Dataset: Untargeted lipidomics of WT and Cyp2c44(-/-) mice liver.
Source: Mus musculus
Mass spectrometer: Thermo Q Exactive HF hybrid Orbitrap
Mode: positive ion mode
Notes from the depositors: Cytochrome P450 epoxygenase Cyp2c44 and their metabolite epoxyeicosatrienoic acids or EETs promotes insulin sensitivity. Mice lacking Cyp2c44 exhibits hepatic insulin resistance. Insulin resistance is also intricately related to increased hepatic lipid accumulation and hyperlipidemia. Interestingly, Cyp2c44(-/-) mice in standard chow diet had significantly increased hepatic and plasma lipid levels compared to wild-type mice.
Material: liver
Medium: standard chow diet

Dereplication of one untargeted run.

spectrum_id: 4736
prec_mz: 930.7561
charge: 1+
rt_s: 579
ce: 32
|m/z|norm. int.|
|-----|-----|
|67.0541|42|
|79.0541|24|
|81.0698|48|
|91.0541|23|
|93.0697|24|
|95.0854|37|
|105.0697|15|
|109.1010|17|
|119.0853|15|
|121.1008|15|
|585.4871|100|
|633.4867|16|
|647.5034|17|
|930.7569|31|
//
[M+NH4]+ of TG 57:10, C60H96O6 (rule-based lipid annotation). Only the total of carbons and double bonds is known.
Annotated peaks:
67.0541: C5H7+
79.0541: C6H7+
81.0698: C6H9+
91.0541: C7H7+
93.0697: C7H9+
95.0854: C7H11+
105.0697: C8H9+
109.1010: C8H13+
119.0853: C9H11+
585.4871: C38H65O4+
633.4867: C42H65O4+
647.5034: C43H67O4+
930.7569: C60H100NO6+ (precursor)

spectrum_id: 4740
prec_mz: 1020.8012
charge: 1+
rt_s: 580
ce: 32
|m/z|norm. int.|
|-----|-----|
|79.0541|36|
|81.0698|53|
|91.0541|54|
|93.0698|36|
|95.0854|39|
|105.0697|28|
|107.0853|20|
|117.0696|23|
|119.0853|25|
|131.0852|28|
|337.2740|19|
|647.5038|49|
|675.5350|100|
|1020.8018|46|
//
C67H106NO6+; most likely C67H102O6 as [M+NH4]+. No structure assigned. Confidence 0.93.
Annotated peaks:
79.0541: C6H7+
81.0698: C6H9+
91.0541: C7H7+
93.0698: C7H9+
95.0854: C7H11+
105.0697: C8H9+
107.0853: C8H11+
117.0696: C9H9+
119.0853: C9H11+
131.0852: C10H11+
337.2740: C21H37O3+
647.5038: C43H67O4+
675.5350: C45H71O4+
1020.8018: C67H106NO6+ (precursor)

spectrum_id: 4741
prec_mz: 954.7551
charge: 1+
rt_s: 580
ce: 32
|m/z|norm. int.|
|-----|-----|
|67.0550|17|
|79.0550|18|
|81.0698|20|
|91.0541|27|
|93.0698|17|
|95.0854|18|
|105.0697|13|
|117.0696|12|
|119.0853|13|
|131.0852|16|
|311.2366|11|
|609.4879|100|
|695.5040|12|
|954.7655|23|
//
Lipid: TG 59:12 (C62H96O6, [M+NH4]+).
Annotated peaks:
67.0550: C5H7+
79.0550: C6H7+
81.0698: C6H9+
91.0541: C7H7+
93.0698: C7H9+
95.0854: C7H11+
105.0697: C8H9+
117.0696: C9H9+
119.0853: C9H11+
131.0852: C10H11+
311.2366: C22H31O+
609.4879: C40H65O4+
695.5040: C47H67O4+

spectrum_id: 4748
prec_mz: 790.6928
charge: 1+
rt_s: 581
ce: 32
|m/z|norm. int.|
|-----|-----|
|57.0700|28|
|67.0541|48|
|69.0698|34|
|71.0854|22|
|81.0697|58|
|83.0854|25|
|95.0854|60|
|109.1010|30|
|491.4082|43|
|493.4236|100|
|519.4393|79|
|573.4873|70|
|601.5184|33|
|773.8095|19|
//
Lipid: TG 46:3 (C49H88O6, [M+NH4]+). Sum composition; the individual chains are not resolved.
Annotated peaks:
57.0700: C4H9+
67.0541: C5H7+
69.0698: C5H9+
71.0854: C5H11+
81.0697: C6H9+
83.0854: C6H11+
95.0854: C7H11+
109.1010: C8H13+
491.4082: C31H55O4+
493.4236: C31H57O4+
519.4393: C33H59O4+
573.4873: C37H65O4+
601.5184: C39H69O4+

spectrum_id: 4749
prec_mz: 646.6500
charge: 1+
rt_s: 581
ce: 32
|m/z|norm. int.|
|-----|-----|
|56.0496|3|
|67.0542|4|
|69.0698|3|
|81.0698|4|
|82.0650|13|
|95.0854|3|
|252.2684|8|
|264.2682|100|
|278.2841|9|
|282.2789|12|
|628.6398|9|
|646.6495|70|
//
Composition C43H84NO2+; not identified further. Likely class: Sphingolipids. Confidence 0.98.
Annotated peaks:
82.0650: C5H8N+
252.2684: C17H34N+
264.2682: C18H34N+
278.2841: C19H36N+
282.2789: C18H36NO+
628.6398: C43H82NO+ (loss of H2O)
646.6495: C43H84NO2+ (precursor)

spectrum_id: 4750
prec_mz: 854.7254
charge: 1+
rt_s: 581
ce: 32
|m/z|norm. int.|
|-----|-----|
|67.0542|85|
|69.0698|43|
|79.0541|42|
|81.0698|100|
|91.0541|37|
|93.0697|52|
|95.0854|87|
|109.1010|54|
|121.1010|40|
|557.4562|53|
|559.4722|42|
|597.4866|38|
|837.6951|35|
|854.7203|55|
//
Level 3: TG 51:6 | C54H92O6 | [M+NH4]+.
Annotated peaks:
67.0542: C5H7+
69.0698: C5H9+
79.0541: C6H7+
81.0698: C6H9+
91.0541: C7H7+
93.0697: C7H9+
95.0854: C7H11+
109.1010: C8H13+
557.4562: C36H61O4+
559.4722: C36H63O4+
597.4866: C39H65O4+
837.6951: C54H93O6+ (loss of NH3)
854.7203: C54H96NO6+ (precursor)

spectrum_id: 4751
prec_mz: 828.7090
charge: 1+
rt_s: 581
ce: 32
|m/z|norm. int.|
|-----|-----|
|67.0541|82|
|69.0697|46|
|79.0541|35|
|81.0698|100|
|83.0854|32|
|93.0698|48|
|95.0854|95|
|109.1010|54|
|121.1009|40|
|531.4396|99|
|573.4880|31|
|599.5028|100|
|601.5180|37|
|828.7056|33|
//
[M+NH4]+ of TG 49:5, C52H90O6 (rule-based lipid annotation).
Annotated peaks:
67.0541: C5H7+
69.0697: C5H9+
79.0541: C6H7+
81.0698: C6H9+
83.0854: C6H11+
93.0698: C7H9+
95.0854: C7H11+
109.1010: C8H13+
531.4396: C34H59O4+
573.4880: C37H65O4+
599.5028: C39H67O4+
601.5180: C39H69O4+
828.7056: C52H94NO6+ (precursor)

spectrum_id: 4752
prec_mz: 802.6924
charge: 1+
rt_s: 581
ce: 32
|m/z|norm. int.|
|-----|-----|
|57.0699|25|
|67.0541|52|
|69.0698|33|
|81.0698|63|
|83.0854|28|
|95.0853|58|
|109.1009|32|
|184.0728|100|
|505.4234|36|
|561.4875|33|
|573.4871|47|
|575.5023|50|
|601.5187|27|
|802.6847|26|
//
Precursor ion composition C50H92NO6+; no structure assigned.
Annotated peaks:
57.0699: C4H9+
67.0541: C5H7+
69.0698: C5H9+
81.0698: C6H9+
83.0854: C6H11+
95.0853: C7H11+
109.1009: C8H13+
184.0728: C9H12O4+•
505.4234: C32H57O4+
561.4875: C36H65O4+
573.4871: C37H65O4+
575.5023: C37H67O4+
601.5187: C39H69O4+
802.6847: C50H92NO6+ (precursor)

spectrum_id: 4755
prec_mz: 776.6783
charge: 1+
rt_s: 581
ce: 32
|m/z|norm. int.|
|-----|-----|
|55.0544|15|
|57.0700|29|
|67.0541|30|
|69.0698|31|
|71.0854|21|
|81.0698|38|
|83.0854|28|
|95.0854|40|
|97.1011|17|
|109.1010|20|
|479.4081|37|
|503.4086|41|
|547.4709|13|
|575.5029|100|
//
triacylglycerol; TG 45:3; C48H86O6; [M+NH4]+.
Annotated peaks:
55.0544: C4H7+
57.0700: C4H9+
67.0541: C5H7+
69.0698: C5H9+
71.0854: C5H11+
81.0698: C6H9+
83.0854: C6H11+
95.0854: C7H11+
97.1011: C7H13+
109.1010: C8H13+
479.4081: C30H55O4+
503.4086: C32H55O4+
547.4709: C35H63O4+
575.5029: C37H67O4+

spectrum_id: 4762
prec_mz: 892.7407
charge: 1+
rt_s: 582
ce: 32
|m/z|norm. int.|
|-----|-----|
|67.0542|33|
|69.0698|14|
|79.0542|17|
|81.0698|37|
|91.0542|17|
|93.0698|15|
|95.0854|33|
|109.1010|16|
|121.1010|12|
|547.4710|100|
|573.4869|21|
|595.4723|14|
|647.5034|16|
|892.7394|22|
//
[M+NH4]+ of TG 54:8, C57H94O6 (rule-based lipid annotation).
Annotated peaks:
67.0542: C5H7+
69.0698: C5H9+
79.0542: C6H7+
81.0698: C6H9+
91.0542: C7H7+
93.0698: C7H9+
95.0854: C7H11+
109.1010: C8H13+
547.4710: C35H63O4+
573.4869: C37H65O4+
595.4723: C39H63O4+
647.5034: C43H67O4+
892.7394: C57H98NO6+ (precursor)

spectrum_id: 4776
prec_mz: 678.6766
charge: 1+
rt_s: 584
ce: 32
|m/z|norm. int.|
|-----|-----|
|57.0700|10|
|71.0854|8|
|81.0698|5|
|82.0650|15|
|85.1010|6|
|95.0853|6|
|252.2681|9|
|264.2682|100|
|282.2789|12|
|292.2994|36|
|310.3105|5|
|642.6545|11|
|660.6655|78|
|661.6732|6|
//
ceramide; Cer 44:1;O2; C44H87NO3; [M+H]+.
Annotated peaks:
57.0700: C4H9+
71.0854: C5H11+
81.0698: C6H9+
82.0650: C5H8N+
85.1010: C6H13+
95.0853: C7H11+
252.2681: C17H34N+
264.2682: C18H34N+
282.2789: C18H36NO+
292.2994: C20H38N+
310.3105: C20H40NO+
642.6545: C44H84NO+ (loss of 2 H2O)
660.6655: C44H86NO2+ (loss of H2O)

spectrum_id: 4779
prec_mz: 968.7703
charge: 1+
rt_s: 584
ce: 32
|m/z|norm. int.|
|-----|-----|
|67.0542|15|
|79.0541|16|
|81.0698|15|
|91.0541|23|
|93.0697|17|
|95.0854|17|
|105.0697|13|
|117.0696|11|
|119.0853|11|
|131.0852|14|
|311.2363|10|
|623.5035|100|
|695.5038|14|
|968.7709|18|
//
[M+NH4]+ of TG 60:12, C63H98O6 (rule-based lipid annotation).
Annotated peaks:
67.0542: C5H7+
79.0541: C6H7+
81.0698: C6H9+
91.0541: C7H7+
93.0697: C7H9+
95.0854: C7H11+
105.0697: C8H9+
117.0696: C9H9+
119.0853: C9H11+
131.0852: C10H11+
311.2363: C22H31O+
623.5035: C41H67O4+
695.5038: C47H67O4+
968.7709: C63H102NO6+ (precursor)

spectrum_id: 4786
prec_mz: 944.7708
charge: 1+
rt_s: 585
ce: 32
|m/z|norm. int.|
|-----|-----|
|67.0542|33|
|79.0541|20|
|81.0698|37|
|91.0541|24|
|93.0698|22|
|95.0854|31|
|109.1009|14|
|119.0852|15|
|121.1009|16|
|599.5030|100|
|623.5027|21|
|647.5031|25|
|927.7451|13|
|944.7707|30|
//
triacylglycerol; TG 58:10; C61H98O6; [M+NH4]+.
Annotated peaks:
67.0542: C5H7+
79.0541: C6H7+
81.0698: C6H9+
91.0541: C7H7+
93.0698: C7H9+
95.0854: C7H11+
109.1009: C8H13+
119.0852: C9H11+
599.5030: C39H67O4+
623.5027: C41H67O4+
647.5031: C43H67O4+
927.7451: C61H99O6+ (loss of NH3)
944.7707: C61H102NO6+ (precursor)

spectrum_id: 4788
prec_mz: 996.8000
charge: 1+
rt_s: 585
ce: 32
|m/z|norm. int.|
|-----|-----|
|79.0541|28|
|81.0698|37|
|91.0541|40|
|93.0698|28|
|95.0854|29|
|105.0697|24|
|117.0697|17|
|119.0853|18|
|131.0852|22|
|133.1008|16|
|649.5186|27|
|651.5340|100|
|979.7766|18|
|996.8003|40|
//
Level 3: TG 62:12 | C65H102O6 | [M+NH4]+.
Annotated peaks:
79.0541: C6H7+
81.0698: C6H9+
91.0541: C7H7+
93.0698: C7H9+
95.0854: C7H11+
105.0697: C8H9+
117.0697: C9H9+
119.0853: C9H11+
131.0852: C10H11+
133.1008: C10H13+
649.5186: C43H69O4+
651.5340: C43H71O4+
979.7766: C65H103O6+ (loss of NH3)
996.8003: C65H106NO6+ (precursor)

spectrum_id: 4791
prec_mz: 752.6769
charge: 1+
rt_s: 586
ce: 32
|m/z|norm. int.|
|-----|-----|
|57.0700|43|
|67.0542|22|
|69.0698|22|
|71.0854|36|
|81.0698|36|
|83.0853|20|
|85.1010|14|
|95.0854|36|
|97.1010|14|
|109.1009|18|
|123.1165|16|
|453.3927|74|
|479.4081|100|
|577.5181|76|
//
Level 3: TG 43:1 | C46H86O6 | [M+NH4]+.
Annotated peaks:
57.0700: C4H9+
67.0542: C5H7+
69.0698: C5H9+
71.0854: C5H11+
81.0698: C6H9+
83.0853: C6H11+
85.1010: C6H13+
95.0854: C7H11+
97.1010: C7H13+
109.1009: C8H13+
453.3927: C28H53O4+
479.4081: C30H55O4+
577.5181: C37H69O4+

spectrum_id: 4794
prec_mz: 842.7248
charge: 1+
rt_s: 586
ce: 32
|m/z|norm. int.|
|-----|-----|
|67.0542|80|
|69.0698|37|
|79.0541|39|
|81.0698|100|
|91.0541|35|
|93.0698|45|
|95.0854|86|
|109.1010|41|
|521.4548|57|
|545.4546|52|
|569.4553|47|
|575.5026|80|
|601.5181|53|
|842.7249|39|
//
triacylglycerol; TG 50:5; C53H92O6; [M+NH4]+. Sum composition; the individual chains are not resolved.
Annotated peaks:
67.0542: C5H7+
69.0698: C5H9+
79.0541: C6H7+
81.0698: C6H9+
91.0541: C7H7+
93.0698: C7H9+
95.0854: C7H11+
109.1010: C8H13+
521.4548: C33H61O4+
545.4546: C35H61O4+
569.4553: C37H61O4+
575.5026: C37H67O4+
601.5181: C39H69O4+
842.7249: C53H96NO6+ (precursor)

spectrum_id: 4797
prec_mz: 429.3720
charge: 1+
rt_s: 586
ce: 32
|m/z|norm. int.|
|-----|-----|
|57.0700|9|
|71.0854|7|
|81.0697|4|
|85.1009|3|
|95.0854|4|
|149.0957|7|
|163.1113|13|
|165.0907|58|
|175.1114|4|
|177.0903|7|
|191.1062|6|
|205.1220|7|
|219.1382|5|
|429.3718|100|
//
Composition C29H49O2+; not identified further. Confidence 0.99.
Annotated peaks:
57.0700: C4H9+
71.0854: C5H11+
81.0697: C6H9+
85.1009: C6H13+
95.0854: C7H11+
149.0957: C10H13O+
163.1113: C11H15O+
165.0907: C10H13O2+
175.1114: C12H15O+
177.0903: C11H13O2+
191.1062: C12H15O2+
205.1220: C13H17O2+
219.1382: C14H19O2+
429.3718: C29H49O2+ (precursor)

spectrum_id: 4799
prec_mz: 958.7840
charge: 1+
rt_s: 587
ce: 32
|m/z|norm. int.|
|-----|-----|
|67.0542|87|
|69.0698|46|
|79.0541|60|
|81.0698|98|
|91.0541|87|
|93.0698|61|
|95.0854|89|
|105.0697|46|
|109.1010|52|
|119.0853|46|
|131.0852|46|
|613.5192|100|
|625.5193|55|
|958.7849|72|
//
triacylglycerol; TG 59:10; C62H100O6; [M+NH4]+. Only the total of carbons and double bonds is known.
Annotated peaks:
67.0542: C5H7+
69.0698: C5H9+
79.0541: C6H7+
81.0698: C6H9+
91.0541: C7H7+
93.0698: C7H9+
95.0854: C7H11+
105.0697: C8H9+
109.1010: C8H13+
119.0853: C9H11+
131.0852: C10H11+
613.5192: C40H69O4+
625.5193: C41H69O4+
958.7849: C62H104NO6+ (precursor)

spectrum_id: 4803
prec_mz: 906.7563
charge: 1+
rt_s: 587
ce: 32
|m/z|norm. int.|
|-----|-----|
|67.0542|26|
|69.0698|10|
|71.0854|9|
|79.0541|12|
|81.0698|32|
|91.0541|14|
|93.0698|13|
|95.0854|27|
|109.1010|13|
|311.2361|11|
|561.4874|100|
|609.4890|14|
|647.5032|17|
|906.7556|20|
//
triacylglycerol; TG 55:8; C58H96O6; [M+NH4]+.
Annotated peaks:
67.0542: C5H7+
69.0698: C5H9+
71.0854: C5H11+
79.0541: C6H7+
81.0698: C6H9+
91.0541: C7H7+
93.0698: C7H9+
95.0854: C7H11+
109.1010: C8H13+
311.2361: C22H31O+
561.4874: C36H65O4+
609.4890: C40H65O4+
647.5032: C43H67O4+
906.7556: C58H100NO6+ (precursor)

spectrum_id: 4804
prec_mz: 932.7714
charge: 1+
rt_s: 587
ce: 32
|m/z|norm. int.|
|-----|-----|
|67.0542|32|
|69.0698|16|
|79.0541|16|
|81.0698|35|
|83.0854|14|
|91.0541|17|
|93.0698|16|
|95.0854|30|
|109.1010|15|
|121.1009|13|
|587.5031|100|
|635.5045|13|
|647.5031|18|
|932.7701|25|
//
triacylglycerol; TG 57:9; C60H98O6; [M+NH4]+.
Annotated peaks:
67.0542: C5H7+
69.0698: C5H9+
79.0541: C6H7+
81.0698: C6H9+
83.0854: C6H11+
91.0541: C7H7+
93.0698: C7H9+
95.0854: C7H11+
109.1010: C8H13+
587.5031: C38H67O4+
635.5045: C42H67O4+
647.5031: C43H67O4+
932.7701: C60H102NO6+ (precursor)

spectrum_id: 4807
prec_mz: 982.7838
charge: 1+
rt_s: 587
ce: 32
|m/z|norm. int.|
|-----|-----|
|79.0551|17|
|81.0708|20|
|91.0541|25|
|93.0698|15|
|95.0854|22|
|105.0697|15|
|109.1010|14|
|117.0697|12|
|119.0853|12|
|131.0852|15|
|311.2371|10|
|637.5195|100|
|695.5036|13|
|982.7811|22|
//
Lipid: TG 61:12 (C64H100O6, [M+NH4]+).
Annotated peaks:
79.0551: C6H7+
81.0708: C6H9+
91.0541: C7H7+
93.0698: C7H9+
95.0854: C7H11+
105.0697: C8H9+
109.1010: C8H13+
117.0697: C9H9+
119.0853: C9H11+
131.0852: C10H11+
311.2371: C22H31O+
637.5195: C42H69O4+
695.5036: C47H67O4+
982.7811: C64H104NO6+ (precursor)

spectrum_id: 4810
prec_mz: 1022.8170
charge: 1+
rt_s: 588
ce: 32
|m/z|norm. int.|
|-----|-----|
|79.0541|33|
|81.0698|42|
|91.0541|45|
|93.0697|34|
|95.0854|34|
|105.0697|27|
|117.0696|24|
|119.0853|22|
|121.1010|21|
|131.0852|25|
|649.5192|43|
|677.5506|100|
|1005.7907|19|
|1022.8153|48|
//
Tentative composition C67H108NO6+.
Annotated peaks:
79.0541: C6H7+
81.0698: C6H9+
91.0541: C7H7+
93.0697: C7H9+
95.0854: C7H11+
105.0697: C8H9+
117.0696: C9H9+
119.0853: C9H11+
131.0852: C10H11+
649.5192: C43H69O4+
677.5506: C45H73O4+
1005.7907: C67H105O6+ (loss of NH3)
1022.8153: C67H108NO6+ (precursor)

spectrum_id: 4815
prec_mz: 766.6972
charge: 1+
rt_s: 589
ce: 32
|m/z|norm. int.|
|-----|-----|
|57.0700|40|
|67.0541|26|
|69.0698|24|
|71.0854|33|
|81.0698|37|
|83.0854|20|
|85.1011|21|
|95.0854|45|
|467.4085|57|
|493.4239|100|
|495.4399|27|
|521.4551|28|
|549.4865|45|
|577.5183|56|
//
C47H92NO6+; most likely C47H88O6 as [M+NH4]+. No structure assigned. Likely class: Glycerolipids. Confidence 0.97.
Annotated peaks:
57.0700: C4H9+
67.0541: C5H7+
69.0698: C5H9+
71.0854: C5H11+
81.0698: C6H9+
83.0854: C6H11+
85.1011: C6H13+
95.0854: C7H11+
467.4085: C29H55O4+
493.4239: C31H57O4+
495.4399: C31H59O4+
521.4551: C33H61O4+
549.4865: C35H65O4+
577.5183: C37H69O4+

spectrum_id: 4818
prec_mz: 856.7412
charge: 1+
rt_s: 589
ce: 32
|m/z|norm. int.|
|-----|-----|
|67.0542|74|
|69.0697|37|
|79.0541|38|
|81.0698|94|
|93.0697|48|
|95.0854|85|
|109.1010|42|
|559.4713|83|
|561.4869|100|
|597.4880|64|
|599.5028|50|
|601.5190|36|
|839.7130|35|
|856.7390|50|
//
Lipid: TG 51:5 (C54H94O6, [M+NH4]+).
Annotated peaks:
67.0542: C5H7+
69.0697: C5H9+
79.0541: C6H7+
81.0698: C6H9+
93.0697: C7H9+
95.0854: C7H11+
109.1010: C8H13+
559.4713: C36H63O4+
561.4869: C36H65O4+
597.4880: C39H65O4+
599.5028: C39H67O4+
601.5190: C39H69O4+
839.7130: C54H95O6+ (loss of NH3)
856.7390: C54H98NO6+ (precursor)

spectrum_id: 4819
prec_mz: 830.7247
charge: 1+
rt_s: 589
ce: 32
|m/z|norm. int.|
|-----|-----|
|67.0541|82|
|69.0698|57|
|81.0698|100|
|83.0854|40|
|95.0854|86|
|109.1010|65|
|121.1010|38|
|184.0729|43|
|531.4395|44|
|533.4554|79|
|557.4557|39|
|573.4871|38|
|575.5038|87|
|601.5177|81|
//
[M+NH4]+ of TG 49:4, C52H92O6 (rule-based lipid annotation).
Annotated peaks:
67.0541: C5H7+
69.0698: C5H9+
81.0698: C6H9+
83.0854: C6H11+
95.0854: C7H11+
109.1010: C8H13+
531.4395: C34H59O4+
533.4554: C34H61O4+
557.4557: C36H61O4+
573.4871: C37H65O4+
575.5038: C37H67O4+
601.5177: C39H69O4+

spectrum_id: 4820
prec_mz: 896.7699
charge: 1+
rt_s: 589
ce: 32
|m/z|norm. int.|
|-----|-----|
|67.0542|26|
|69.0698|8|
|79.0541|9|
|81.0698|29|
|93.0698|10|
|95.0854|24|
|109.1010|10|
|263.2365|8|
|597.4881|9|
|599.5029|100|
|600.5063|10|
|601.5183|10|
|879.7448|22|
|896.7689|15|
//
Level 3: TG 54:6 | C57H98O6 | [M+NH4]+.
Annotated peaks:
67.0542: C5H7+
69.0698: C5H9+
79.0541: C6H7+
81.0698: C6H9+
93.0698: C7H9+
95.0854: C7H11+
109.1010: C8H13+
263.2365: C18H31O+
597.4881: C39H65O4+
599.5029: C39H67O4+
601.5183: C39H69O4+
879.7448: C57H99O6+ (loss of NH3)
896.7689: C57H102NO6+ (precursor)

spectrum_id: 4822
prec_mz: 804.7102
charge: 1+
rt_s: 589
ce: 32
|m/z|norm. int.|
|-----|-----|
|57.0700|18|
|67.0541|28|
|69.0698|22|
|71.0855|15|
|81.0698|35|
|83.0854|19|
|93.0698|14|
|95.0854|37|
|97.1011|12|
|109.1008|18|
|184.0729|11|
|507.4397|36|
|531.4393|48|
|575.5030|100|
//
triacylglycerol; TG 47:3; C50H90O6; [M+NH4]+. Only the total of carbons and double bonds is known.
Annotated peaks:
57.0700: C4H9+
67.0541: C5H7+
69.0698: C5H9+
71.0855: C5H11+
81.0698: C6H9+
83.0854: C6H11+
93.0698: C7H9+
95.0854: C7H11+
97.1011: C7H13+
109.1008: C8H13+
507.4397: C32H59O4+
531.4393: C34H59O4+
575.5030: C37H67O4+

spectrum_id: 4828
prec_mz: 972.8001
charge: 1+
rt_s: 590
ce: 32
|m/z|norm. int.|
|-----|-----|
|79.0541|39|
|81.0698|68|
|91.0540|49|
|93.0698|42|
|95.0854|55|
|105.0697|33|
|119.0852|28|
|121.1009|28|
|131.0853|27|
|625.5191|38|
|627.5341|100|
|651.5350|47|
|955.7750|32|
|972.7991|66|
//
triacylglycerol; TG 60:10; C63H102O6; [M+NH4]+.
Annotated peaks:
79.0541: C6H7+
81.0698: C6H9+
91.0540: C7H7+
93.0698: C7H9+
95.0854: C7H11+
105.0697: C8H9+
119.0852: C9H11+
131.0853: C10H11+
625.5191: C41H69O4+
627.5341: C41H71O4+
651.5350: C43H71O4+
955.7750: C63H103O6+ (loss of NH3)
972.7991: C63H106NO6+ (precursor)

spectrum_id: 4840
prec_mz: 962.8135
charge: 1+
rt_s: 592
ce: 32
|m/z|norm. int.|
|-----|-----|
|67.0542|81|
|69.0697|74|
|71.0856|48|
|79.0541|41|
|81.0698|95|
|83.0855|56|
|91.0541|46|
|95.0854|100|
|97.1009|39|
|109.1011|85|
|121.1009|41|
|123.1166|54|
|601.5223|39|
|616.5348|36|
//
Composition C62H108NO6+; not identified further. Confidence 0.98.
Annotated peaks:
67.0542: C5H7+
69.0697: C5H9+
71.0856: C5H11+
79.0541: C6H7+
81.0698: C6H9+
83.0855: C6H11+
91.0541: C7H7+
95.0854: C7H11+
97.1009: C7H13+
109.1011: C8H13+
601.5223: C42H67NO+•

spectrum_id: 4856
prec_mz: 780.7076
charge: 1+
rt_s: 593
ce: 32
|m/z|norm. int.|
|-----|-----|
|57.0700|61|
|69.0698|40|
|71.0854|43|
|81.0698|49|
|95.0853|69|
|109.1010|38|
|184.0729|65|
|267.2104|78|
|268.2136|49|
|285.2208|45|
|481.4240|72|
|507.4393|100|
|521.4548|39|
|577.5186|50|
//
Level 4: C48H94NO6+.
Annotated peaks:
57.0700: C4H9+
69.0698: C5H9+
71.0854: C5H11+
81.0698: C6H9+
95.0853: C7H11+
109.1010: C8H13+
184.0729: C9H12O4+•
267.2104: C20H27+
285.2208: C20H29O+
481.4240: C30H57O4+
507.4393: C32H59O4+
521.4548: C33H61O4+
577.5186: C37H69O4+

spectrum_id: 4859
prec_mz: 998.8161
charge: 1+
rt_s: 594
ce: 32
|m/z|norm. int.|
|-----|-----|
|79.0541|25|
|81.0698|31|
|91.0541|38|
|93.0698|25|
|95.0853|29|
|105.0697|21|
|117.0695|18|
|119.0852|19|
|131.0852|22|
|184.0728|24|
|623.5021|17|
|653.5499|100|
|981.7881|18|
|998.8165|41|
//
[M+NH4]+ of TG 62:11, C65H104O6 (rule-based lipid annotation). Sum composition; the individual chains are not resolved.
Annotated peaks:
79.0541: C6H7+
81.0698: C6H9+
91.0541: C7H7+
93.0698: C7H9+
95.0853: C7H11+
105.0697: C8H9+
117.0695: C9H9+
119.0852: C9H11+
131.0852: C10H11+
623.5021: C41H67O4+
653.5499: C43H73O4+
981.7881: C65H105O6+ (loss of NH3)
998.8165: C65H108NO6+ (precursor)

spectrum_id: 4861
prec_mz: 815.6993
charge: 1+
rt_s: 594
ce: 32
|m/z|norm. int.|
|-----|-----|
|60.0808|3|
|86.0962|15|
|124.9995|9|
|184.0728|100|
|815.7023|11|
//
Lipid SM 42:1;O2 (C47H95N2O6P, [M+H]+); chains and positions are not fixed. Confidence 0.94.
Annotated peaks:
86.0962: C5H12N+
124.9995: C2H6O4P+
184.0728: C5H15NO4P+
815.7023: C47H96N2O6P+ (precursor)

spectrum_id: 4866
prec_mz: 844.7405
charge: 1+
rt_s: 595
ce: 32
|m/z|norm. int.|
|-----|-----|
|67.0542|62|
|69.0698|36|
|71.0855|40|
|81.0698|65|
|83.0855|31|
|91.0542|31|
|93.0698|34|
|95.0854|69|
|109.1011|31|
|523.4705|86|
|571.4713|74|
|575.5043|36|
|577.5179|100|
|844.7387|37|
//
[M+NH4]+ of TG 50:4, C53H94O6 (rule-based lipid annotation).
Annotated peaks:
67.0542: C5H7+
69.0698: C5H9+
71.0855: C5H11+
81.0698: C6H9+
83.0855: C6H11+
91.0542: C7H7+
93.0698: C7H9+
95.0854: C7H11+
109.1011: C8H13+
523.4705: C33H63O4+
571.4713: C37H63O4+
575.5043: C37H67O4+
577.5179: C37H69O4+
844.7387: C53H98NO6+ (precursor)
